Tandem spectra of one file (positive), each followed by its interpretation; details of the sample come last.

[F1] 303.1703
90.9767;16.61%, 124.0760;5.74% C7H10NO+ (C10H13NO2 lost), 148.0756;5.36% C9H10NO+ (C8H13NO2 lost), 166.0864;13.23% C9H12NO2+ (C8H11NO lost), 180.1022;3.29%, 230.1410;4.49%, 243.1492;85.64% C15H19N2O+ (C2H4O2 lost), 244.1527;16.19%, 287.1389;3.44% C16H19N2O3+ (CH4 lost), 303.1703;100.00% C17H23N2O3+ (precursor)
Result: Ion formula C17H23N2O3+; adduct and structure open. Likely class: Tetrapyrroles and derivatives. Possibly formed in the source. Elutes at 4.0 min.

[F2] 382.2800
57.0340;6.38% C3H5O+, 59.0496;100.00% C3H7O+, 97.0649;10.56% C6H9O+, 112.1122;9.83%, 115.0755;43.48% C6H11O2+, 117.0911;17.55% C6H13O2+, 175.1333;5.32% C9H19O3+, 225.1964;3.74%, 283.1331;3.45%, 284.1361;3.28%
Result: C18H40NO7+; most likely C18H36O7 as [M+NH4]+. No structure assigned. Likely class: Organooxygen compounds. Elutes at 3.5 min.

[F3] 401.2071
91.8880;10.63%, 99.0553;58.06% C4H7N2O+, 125.0712;50.73% C6H9N2O+, 137.0713;100.00% C7H9N2O+, 246.1109;12.67%, 270.1128;8.94% C16H16NO3+ (C6H13NO2 lost), 277.1432;37.26% C16H21O4+ (C6H8N2O lost), 384.1795;27.88%, 385.1842;10.31%, 401.2087;9.72% C22H29N2O5+ (precursor)
Result: Ion formula C22H29N2O5+; adduct and structure open. Elutes at 3.6 min.

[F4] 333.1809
164.0706;8.22% C9H10NO2+ (C9H15NO2 lost), 245.1281;5.65% C14H17N2O2+ (C4H8O2 lost), 257.1648;100.00% C16H21N2O+ (C2H4O3 lost), 258.1684;18.71%, 269.1284;6.05% C16H17N2O2+ (C2H8O2 lost), 301.1546;29.81% C17H21N2O3+ (CH4O lost), 302.1609;10.34%, 304.1185;4.82%, 315.1339;11.37%, 333.1809;64.79% C18H25N2O4+ (precursor)
Result: C18H25N2O4+; most likely C18H24N2O4 as [M+H]+. No structure assigned. Elutes at 3.5 min.

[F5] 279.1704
80.9480;2.15%, 86.0965;49.61% C5H12N+ (C10H11NO3 lost), 87.0999;2.06%, 120.0810;100.00% C8H10N+ (C7H13NO3 lost), 121.0843;9.21%, 132.1021;2.74% C6H14NO2+ (C9H9NO lost), 149.0235;3.99%, 166.0864;5.41%, 204.0440;3.34%, 279.1700;9.38% C15H23N2O3+ (precursor)
Result: Neutral formula C15H22N2O3 ([M+H]+); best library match H-Phe-Leu-OH, SMILES CC(C)CC(NC(=O)C(N)Cc1ccccc1)C(=O)O. Could also be Phenylalanylisoleucine (CCC(C)C(NC(=O)C(N)Cc1ccccc1)C(=O)O). Elutes at 2.6 min.

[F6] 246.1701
86.0966;28.12%, 124.0872;44.53%, 133.1015;100.00% C10H13+ (C2H11NO4 lost), 147.1171;20.62% C11H15+ (CH9NO4 lost), 151.1119;37.87% C10H15O+ (C2H9NO3 lost), 160.1332;16.38% C8H18NO2+ (C4H6O2 lost), 173.1285;30.13%, 193.1227;48.10% C12H17O2+ (2 H2O + NH3 lost), 211.1333;25.63% C12H19O3+ (H2O + NH3 lost), 224.9277;17.41%
Result: Ion formula C12H24NO4+; adduct and structure open. Elutes at 2.4 min.

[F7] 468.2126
271.1077;18.84% C15H15N2O3+ (C10H15NO3 lost), 272.1156;14.00% C15H16N2O3+•, 287.1389;31.88% C16H19N2O3+ (C9H11NO3 lost), 288.1441;9.42%, 299.1388;36.04% C17H19N2O3+ (C8H11NO3 lost), 343.1289;26.51% C18H19N2O5+ (C7H11NO lost), 390.1814;12.27% C23H24N3O3+ (C2H6O3 lost), 408.1917;54.15% C23H26N3O4+ (C2H4O2 lost), 409.1951;15.77%, 468.2127;100.00% C25H30N3O6+ (precursor)
Result: C25H30N3O6+; most likely C25H29N3O6 as [M+H]+. No structure assigned. Elutes at 3.9 min.
Structure candidates for C25H29N3O6 [M+H]+, most likely first: 0.10 CCC1=C(C)C(=Cc2[nH]c(C=C3NC(=O)C(C)=C3CCC(=O)O)c(CCC(=O)O)c2C)NC1=O (in silico); 0.03 CCC1=C(C)C(=O)NC1=Cc1[nH]c(C=C2NC(=O)C(C)=C2CCC(=O)O)c(CCC(=O)O)c1C (in silico); 0.87 not listed

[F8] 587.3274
69.0338;22.24% C4H5O+, 83.0493;9.03% C5H7O+, 86.0966;9.31%, 87.0441;44.14% C4H7O2+, 89.0597;100.00% C4H9O2+, 91.8879;8.25%, 99.0441;30.22% C5H7O2+, 111.0442;26.27% C6H7O2+, 133.0862;33.20% C6H13O3+, 155.0704;16.08% C8H11O3+
Result: Ion formula C26H51O14+; adduct and structure open. Elutes at 2.7 min.

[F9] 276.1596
86.0965;21.09% C5H12N+ (C11H10O3 lost), 112.0758;6.77% C6H10NO+ (C10H12O2 lost), 123.0443;28.78% C7H7O2+ (C9H15NO lost), 128.1073;2.77% C7H14NO+ (C9H8O2 lost), 138.0917;8.09% C8H12NO+ (C8H10O2 lost), 149.0599;5.33% C9H9O2+ (C7H13NO lost), 153.1151;1.81%, 154.1229;6.11% C9H16NO+ (C7H6O2 lost), 212.1649;3.86%, 276.1595;100.00% C16H22NO3+ (precursor)
Result: Level 3: related to the [M+H]+ ion of Piperanine, O=C(C=CCCc1ccc2c(c1)OCO2)N1CCCCC1, with -C (-12.0000 Da). 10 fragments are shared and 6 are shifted. Likely C16H21NO3, observed as [M+H]+. Treat the relationship as a lead only. Elutes at 3.6 min.

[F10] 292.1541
84.0809;27.03% C5H10N+, 102.0914;67.14% C5H12NO+ (C11H10O3 lost), 123.0442;100.00% C7H7O2+ (C9H15NO2 lost), 124.0476;6.22%, 124.0756;3.91%, 138.0915;6.70% C8H12NO+ (C8H10O3 lost), 149.0598;5.68% C9H9O2+ (C7H13NO2 lost), 191.0706;19.03% C11H11O3+ (C5H11NO lost), 274.1441;7.53% C16H20NO3+ (H2O lost), 292.1541;58.45% C16H22NO4+ (precursor)
Result: Ion formula C16H22NO4+; adduct and structure open. Elutes at 2.8 min.

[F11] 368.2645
59.0496;11.40% C3H7O+, 69.0702;2.94%, 81.0701;2.62%, 101.0598;100.00% C5H9O2+, 102.0631;4.89%, 249.1173;2.41%, 339.7686;2.41%, 346.2847;2.79%, 356.8934;2.94%, 366.4511;2.43%
Result: C17H38NO7+; most likely C17H34O7 as [M+NH4]+. No structure assigned. Elutes at 3.8 min.
Structure candidates for C17H34O7 [M+NH4]+, most likely first: 0.06 CC(=O)OCC(C)OCC(C)OCC(C)OCC(C)OCC(C)O (in silico); 0.05 CC(=O)OC(C)COC(C)COC(C)COC(C)COC(C)CO (in silico); 0.89 not listed

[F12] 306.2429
55.0547;1.04%, 57.0703;0.94%, 69.0702;1.80% C5H9+, 80.0496;27.10% C5H6N+, 81.0530;1.59%, 83.0856;1.49% C6H11+, 97.1013;0.89%, 306.2427;100.00% C19H32NO2+ (precursor)
Result: Ion formula C19H32NO2+; adduct and structure open. Elutes at 3.8 min.
